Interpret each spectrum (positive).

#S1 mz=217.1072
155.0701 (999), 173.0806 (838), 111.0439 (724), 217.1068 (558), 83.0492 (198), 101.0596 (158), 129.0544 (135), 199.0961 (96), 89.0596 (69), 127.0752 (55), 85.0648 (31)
Composition C10H17O5+; not identified further. (p = 0.99). tR 274 s.
Peaks:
- 83.0492 C5H7O+
- 89.0596 C4H9O2+
- 101.0596 C5H9O2+
- 111.0439 C6H7O2+
- 127.0752 C7H11O2+ (loss of C3H6O3)
- 129.0544 C6H9O3+ (loss of C4H8O2)
- 155.0701 C8H11O3+ (loss of C2H6O2)
- 173.0806 C8H13O4+ (loss of C2H4O)
- 199.0961 C10H15O4+ (loss of H2O)
- 217.1068 precursor

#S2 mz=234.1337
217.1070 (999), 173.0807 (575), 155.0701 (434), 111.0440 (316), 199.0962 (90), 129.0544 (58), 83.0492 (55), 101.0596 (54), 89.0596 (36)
Composition C10H20NO5+; not identified further. (p = 1.00). tR 275 s.
Peaks:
- 83.0492 C5H7O+
- 101.0596 C5H9O2+
- 111.0440 C6H7O2+
- 129.0544 C6H9O3+
- 155.0701 C8H11O3+ (loss of C2H9NO2)
- 173.0807 C8H13O4+ (loss of C2H7NO)
- 199.0962 C10H15O4+ (loss of H2O + NH3)
- 217.1070 C10H17O5+ (loss of NH3)

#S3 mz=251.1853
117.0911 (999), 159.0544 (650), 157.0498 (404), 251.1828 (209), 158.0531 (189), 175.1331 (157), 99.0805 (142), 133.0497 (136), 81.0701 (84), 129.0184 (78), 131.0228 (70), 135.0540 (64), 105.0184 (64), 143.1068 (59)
Likely formula C12H26O5 ([M+H]+, ion C12H27O5+). (p = 0.99). tR 276 s.
Peaks:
- 81.0701 C6H9+
- 99.0805 C6H11O+
- 105.0184 C3H5O4+
- 117.0911 C6H13O2+
- 133.0497 C5H9O4+
- 175.1331 C9H19O3+ (loss of C3H8O2)
- 251.1828 precursor

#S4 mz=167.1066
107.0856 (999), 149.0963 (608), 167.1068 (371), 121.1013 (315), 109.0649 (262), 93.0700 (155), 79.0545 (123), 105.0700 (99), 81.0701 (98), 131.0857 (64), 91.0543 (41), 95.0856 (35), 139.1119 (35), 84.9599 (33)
Composition C10H15O2+; not identified further. May be an in-source fragment. (p = 1.00). tR 276 s.
Peaks:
- 79.0545 C6H7+ (loss of C4H8O2)
- 81.0701 C6H9+ (loss of C4H6O2)
- 91.0543 C7H7+ (loss of C3H8O2)
- 93.0700 C7H9+ (loss of C3H6O2)
- 105.0700 C8H9+ (loss of C2H6O2)
- 107.0856 C8H11+ (loss of C2H4O2)
- 109.0649 C7H9O+ (loss of C3H6O)
- 121.1013 C9H13+ (loss of CH2O2)
- 131.0857 C10H11+ (loss of 2 H2O)
- 149.0963 C10H13O+ (loss of H2O)
- 167.1068 precursor

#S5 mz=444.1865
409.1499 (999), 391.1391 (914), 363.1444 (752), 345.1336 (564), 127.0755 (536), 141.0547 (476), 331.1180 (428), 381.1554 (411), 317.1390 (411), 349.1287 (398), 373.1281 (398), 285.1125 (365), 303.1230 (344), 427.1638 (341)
Likely formula C20H26O10 ([M+NH4]+, ion C20H30NO10+). (p = 0.94). tR 277 s.
Peaks:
- 127.0755 C7H11O2+
- 141.0547 C7H9O3+
- 285.1125 C17H17O4+
- 303.1230 C17H19O5+
- 317.1390 C18H21O5+
- 331.1180 C18H19O6+
- 345.1336 C19H21O6+ (loss of CH9NO4)
- 349.1287 C18H21O7+ (loss of C2H9NO3)
- 363.1444 C19H23O7+ (loss of CH7NO3)
- 373.1281 C20H21O7+ (loss of H9NO3)
- 381.1554 C19H25O8+ (loss of CH5NO2)
- 391.1391 C20H23O8+ (loss of 2 H2O + NH3)
- 409.1499 C20H25O9+ (loss of H2O + NH3)

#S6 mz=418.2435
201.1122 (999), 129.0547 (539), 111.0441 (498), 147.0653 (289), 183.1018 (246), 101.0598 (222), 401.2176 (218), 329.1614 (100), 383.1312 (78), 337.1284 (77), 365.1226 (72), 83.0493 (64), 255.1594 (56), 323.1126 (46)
Composition C20H36NO8+; not identified further. (p = 1.00). tR 278 s.
Peaks:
- 83.0493 C5H7O+
- 101.0598 C5H9O2+
- 111.0441 C6H7O2+
- 129.0547 C6H9O3+
- 147.0653 C6H11O4+
- 183.1018 C10H15O3+
- 201.1122 C10H17O4+
- 255.1594 C14H23O4+
- 401.2176 C20H33O8+ (loss of NH3)

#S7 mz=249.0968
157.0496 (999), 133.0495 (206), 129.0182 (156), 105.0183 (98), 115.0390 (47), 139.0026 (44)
Likely formula C10H16O7 ([M+H]+, ion C10H17O7+). (p = 1.00). tR 279 s.
Peaks:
- 105.0183 C3H5O4+
- 115.0390 C5H7O3+
- 129.0182 C5H5O4+
- 133.0495 C5H9O4+
- 157.0496 C7H9O4+ (loss of C3H8O3)
Possible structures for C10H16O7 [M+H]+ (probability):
- 5-ethoxy-3-ethoxycarbonyl-3-hydroxy-5-oxopentanoic acid, CCOC(=O)CC(O)(CC(=O)O)C(=O)OCC 19%
- CCOC(=O)CC(O)(CC(=O)OCC)C(=O)O 16%
- not listed 65%

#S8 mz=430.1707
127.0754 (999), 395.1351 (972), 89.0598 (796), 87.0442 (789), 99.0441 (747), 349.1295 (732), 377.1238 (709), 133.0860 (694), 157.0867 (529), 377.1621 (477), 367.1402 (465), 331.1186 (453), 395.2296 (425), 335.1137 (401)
Likely formula C19H24O10 ([M+NH4]+, ion C19H28NO10+). (p = 0.94). tR 279 s.
Peaks:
- 87.0442 C4H7O2+
- 89.0598 C4H9O2+
- 99.0441 C5H7O2+
- 127.0754 C7H11O2+
- 133.0860 C6H13O3+
- 157.0867 C8H13O3+
- 331.1186 C18H19O6+ (loss of CH9NO4)
- 335.1137 C17H19O7+ (loss of C2H9NO3)
- 349.1295 C18H21O7+ (loss of CH7NO3)
- 367.1402 C18H23O8+ (loss of CH5NO2)
- 377.1238 C19H21O8+ (loss of 2 H2O + NH3)
- 395.1351 C19H23O9+ (loss of H2O + NH3)

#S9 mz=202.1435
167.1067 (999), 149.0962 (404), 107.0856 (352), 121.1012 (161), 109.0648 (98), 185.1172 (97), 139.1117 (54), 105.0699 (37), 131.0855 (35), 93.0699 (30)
Likely formula C10H16O3 ([M+NH4]+, ion C10H20NO3+). (p = 0.99). tR 280 s.
Peaks:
- 107.0856 C8H11+ (loss of C2H9NO3)
- 109.0648 C7H9O+ (loss of C3H11NO2)
- 121.1012 C9H13+ (loss of CH7NO3)
- 139.1117 C9H15O+ (loss of CH5NO2)
- 149.0962 C10H13O+ (loss of 2 H2O + NH3)
- 167.1067 C10H15O2+ (loss of H2O + NH3)
- 185.1172 C10H17O3+ (loss of NH3)
Possible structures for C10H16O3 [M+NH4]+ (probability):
- CC(=O)CCCCC1CCC(=O)O1 (in silico) 17%
- CC(=O)CCC1CC(=O)OC1(C)C 3%
- 6,6-dimethyl-5-(2-oxopropyl)oxan-2-one, CC(=O)CC1CCC(=O)OC1(C)C 3%
- not listed 77%

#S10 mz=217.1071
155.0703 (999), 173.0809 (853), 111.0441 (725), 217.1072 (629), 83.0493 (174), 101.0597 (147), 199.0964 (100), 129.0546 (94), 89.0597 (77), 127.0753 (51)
Composition C10H17O5+; not identified further. (p = 0.99). tR 280 s.
Peaks:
- 83.0493 C5H7O+
- 89.0597 C4H9O2+
- 101.0597 C5H9O2+
- 111.0441 C6H7O2+
- 127.0753 C7H11O2+ (loss of C3H6O3)
- 129.0546 C6H9O3+ (loss of C4H8O2)
- 155.0703 C8H11O3+ (loss of C2H6O2)
- 173.0809 C8H13O4+ (loss of C2H4O)
- 199.0964 C10H15O4+ (loss of H2O)
- 217.1072 precursor

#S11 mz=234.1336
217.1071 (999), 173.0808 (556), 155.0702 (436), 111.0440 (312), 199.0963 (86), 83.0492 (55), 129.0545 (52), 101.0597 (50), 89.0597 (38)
Composition C10H20NO5+; not identified further. (p = 1.00). tR 281 s.
Peaks:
- 83.0492 C5H7O+
- 101.0597 C5H9O2+
- 111.0440 C6H7O2+
- 129.0545 C6H9O3+
- 155.0702 C8H11O3+ (loss of C2H9NO2)
- 173.0808 C8H13O4+ (loss of C2H7NO)
- 199.0963 C10H15O4+ (loss of H2O + NH3)
- 217.1071 C10H17O5+ (loss of NH3)

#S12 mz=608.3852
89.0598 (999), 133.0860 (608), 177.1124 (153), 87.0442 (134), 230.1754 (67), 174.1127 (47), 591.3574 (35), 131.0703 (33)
Formula C26H54O14, ion [M+NH4]+. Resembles HO-PEG13-OH (OCCOCCOCCOCCOCCOCCOCCOCCOCCOCCOCCOCCOCCO) but not peak for peak; possibly an isomer. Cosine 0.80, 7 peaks. tR 281 s.
Peaks:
- 87.0442 C4H7O2+
- 89.0598 C4H9O2+
- 133.0860 C6H13O3+
- 177.1124 C8H17O4+

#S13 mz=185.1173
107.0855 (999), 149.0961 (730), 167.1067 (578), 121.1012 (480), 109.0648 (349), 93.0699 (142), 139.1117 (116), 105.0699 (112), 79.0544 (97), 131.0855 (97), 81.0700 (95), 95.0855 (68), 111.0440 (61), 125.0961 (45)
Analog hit: Loliolide | CC1(C)CC(O)CC2(C)OC(=O)C=C12 | [M+H]+ | delta -12.0000 | -C. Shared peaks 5, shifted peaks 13. So [M+H]+ of C10H16O3. The formula is firmer than the structure. tR 282 s.
Peaks:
- 79.0544 C6H7+
- 81.0700 C6H9+
- 93.0699 C7H9+ (loss of C3H8O3)
- 95.0855 C7H11+ (loss of C3H6O3)
- 105.0699 C8H9+ (loss of C2H8O3)
- 107.0855 C8H11+ (loss of C2H6O3)
- 109.0648 C7H9O+ (loss of C3H8O2)
- 111.0440 C6H7O2+ (loss of C4H10O)
- 121.1012 C9H13+ (loss of CH2O2 + H2O)
- 125.0961 C8H13O+ (loss of C2H4O2)
- 131.0855 C10H11+ (loss of 3 H2O)
- 139.1117 C9H15O+ (loss of CH2O2)
- 149.0961 C10H13O+ (loss of 2 H2O)
- 167.1067 C10H15O2+ (loss of H2O)

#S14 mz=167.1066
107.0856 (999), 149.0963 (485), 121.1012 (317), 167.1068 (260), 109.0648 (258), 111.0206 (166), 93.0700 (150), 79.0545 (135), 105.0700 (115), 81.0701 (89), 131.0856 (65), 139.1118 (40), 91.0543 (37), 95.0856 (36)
Composition C10H15O2+; not identified further. May be an in-source fragment. (p = 1.00). tR 283 s.
Peaks:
- 79.0545 C6H7+ (loss of C4H8O2)
- 81.0701 C6H9+ (loss of C4H6O2)
- 93.0700 C7H9+ (loss of C3H6O2)
- 105.0700 C8H9+ (loss of C2H6O2)
- 107.0856 C8H11+ (loss of C2H4O2)
- 109.0648 C7H9O+ (loss of C3H6O)
- 121.1012 C9H13+ (loss of CH2O2)
- 131.0856 C10H11+ (loss of 2 H2O)
- 149.0963 C10H13O+ (loss of H2O)
- 167.1068 precursor

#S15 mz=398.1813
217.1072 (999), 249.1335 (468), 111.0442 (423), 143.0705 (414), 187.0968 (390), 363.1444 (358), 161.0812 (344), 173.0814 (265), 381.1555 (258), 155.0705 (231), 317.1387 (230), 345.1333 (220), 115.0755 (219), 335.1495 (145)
Likely formula C19H24O8 ([M+NH4]+, ion C19H28NO8+). (p = 0.95). tR 283 s.
Peaks:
- 111.0442 C6H7O2+
- 115.0755 C6H11O2+
- 143.0705 C7H11O3+
- 155.0705 C8H11O3+
- 161.0812 C7H13O4+
- 173.0814 C8H13O4+
- 187.0968 C9H15O4+
- 217.1072 C10H17O5+
- 249.1335 C11H21O6+
- 317.1387 C18H21O5+ (loss of CH7NO3)
- 335.1495 C18H23O6+ (loss of CH5NO2)
- 345.1333 C19H21O6+ (loss of 2 H2O + NH3)
- 363.1444 C19H23O7+ (loss of H2O + NH3)
- 381.1555 C19H25O8+ (loss of NH3)

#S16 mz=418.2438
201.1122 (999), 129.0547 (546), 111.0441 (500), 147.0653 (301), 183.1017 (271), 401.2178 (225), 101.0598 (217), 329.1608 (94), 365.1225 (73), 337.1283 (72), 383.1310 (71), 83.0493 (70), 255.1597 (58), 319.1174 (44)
Composition C20H36NO8+; not identified further. (p = 1.00). tR 284 s.
Peaks:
- 83.0493 C5H7O+
- 101.0598 C5H9O2+
- 111.0441 C6H7O2+
- 129.0547 C6H9O3+
- 147.0653 C6H11O4+
- 183.1017 C10H15O3+
- 201.1122 C10H17O4+
- 255.1597 C14H23O4+
- 329.1608 C16H25O7+ (loss of C4H11NO)
- 401.2178 C20H33O8+ (loss of NH3)

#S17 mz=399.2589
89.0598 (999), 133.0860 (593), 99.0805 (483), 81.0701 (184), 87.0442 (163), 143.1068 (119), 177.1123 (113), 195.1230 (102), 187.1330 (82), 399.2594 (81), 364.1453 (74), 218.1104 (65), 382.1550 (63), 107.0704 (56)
Likely formula C18H38O9 ([M+H]+, ion C18H39O9+). (p = 0.94). tR 284 s.
Peaks:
- 81.0701 C6H9+
- 87.0442 C4H7O2+
- 89.0598 C4H9O2+
- 99.0805 C6H11O+
- 107.0704 C4H11O3+
- 133.0860 C6H13O3+
- 143.1068 C8H15O2+
- 177.1123 C8H17O4+
- 187.1330 C10H19O3+
- 195.1230 C8H19O5+
- 399.2594 precursor

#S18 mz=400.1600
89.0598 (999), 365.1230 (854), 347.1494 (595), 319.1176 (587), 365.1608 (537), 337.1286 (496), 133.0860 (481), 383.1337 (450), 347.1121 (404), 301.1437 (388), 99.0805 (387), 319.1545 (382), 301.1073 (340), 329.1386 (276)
Likely formula C18H22O9 ([M+NH4]+, ion C18H26NO9+). (p = 0.96). tR 284 s.
Peaks:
- 89.0598 C4H9O2+
- 99.0805 C6H11O+
- 133.0860 C6H13O3+
- 301.1073 C17H17O5+ (loss of CH9NO4)
- 319.1176 C17H19O6+ (loss of CH7NO3)
- 337.1286 C17H21O7+ (loss of CH5NO2)
- 347.1121 C18H19O7+ (loss of 2 H2O + NH3)
- 365.1230 C18H21O8+ (loss of H2O + NH3)
- 383.1337 C18H23O9+ (loss of NH3)

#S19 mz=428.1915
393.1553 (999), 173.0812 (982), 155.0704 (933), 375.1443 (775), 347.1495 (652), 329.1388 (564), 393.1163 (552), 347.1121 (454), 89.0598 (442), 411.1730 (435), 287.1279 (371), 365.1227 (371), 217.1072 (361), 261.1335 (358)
Likely formula C20H26O9 ([M+NH4]+, ion C20H30NO9+). (p = 0.92). tR 285 s.
Peaks:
- 89.0598 C4H9O2+
- 155.0704 C8H11O3+
- 173.0812 C8H13O4+
- 217.1072 C10H17O5+
- 261.1335 C12H21O6+
- 287.1279 C17H19O4+
- 329.1388 C19H21O5+ (loss of CH9NO4)
- 347.1121 C18H19O7+ (loss of C2H11NO2)
- 347.1495 C19H23O6+ (loss of CH7NO3)
- 365.1227 C18H21O8+ (loss of C2H9NO)
- 375.1443 C20H23O7+ (loss of 2 H2O + NH3)
- 393.1553 C20H25O8+ (loss of H2O + NH3)

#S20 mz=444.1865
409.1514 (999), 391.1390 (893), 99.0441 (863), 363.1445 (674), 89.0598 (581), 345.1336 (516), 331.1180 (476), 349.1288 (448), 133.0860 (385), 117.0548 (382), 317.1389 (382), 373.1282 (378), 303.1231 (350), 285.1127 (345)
Likely formula C20H26O10 ([M+NH4]+, ion C20H30NO10+). (p = 0.96). tR 285 s.
Peaks:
- 89.0598 C4H9O2+
- 99.0441 C5H7O2+
- 117.0548 C5H9O3+
- 133.0860 C6H13O3+
- 285.1127 C17H17O4+
- 303.1231 C17H19O5+
- 317.1389 C18H21O5+
- 331.1180 C18H19O6+
- 345.1336 C19H21O6+ (loss of CH9NO4)
- 349.1288 C18H21O7+ (loss of C2H9NO3)
- 363.1445 C19H23O7+ (loss of CH7NO3)
- 373.1282 C20H21O7+ (loss of H9NO3)
- 391.1390 C20H23O8+ (loss of 2 H2O + NH3)
- 409.1514 C20H25O9+ (loss of H2O + NH3)

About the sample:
Source given for the study: environmental samples
Acquired on: Q Exactive
Study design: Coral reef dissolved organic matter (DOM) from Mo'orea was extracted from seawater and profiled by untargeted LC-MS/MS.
Material: seawater DOM (PPL extract)
Method: Q Exactive LC-MS/MS, PPL extract
Setting: coral reef, Mo'orea
Study: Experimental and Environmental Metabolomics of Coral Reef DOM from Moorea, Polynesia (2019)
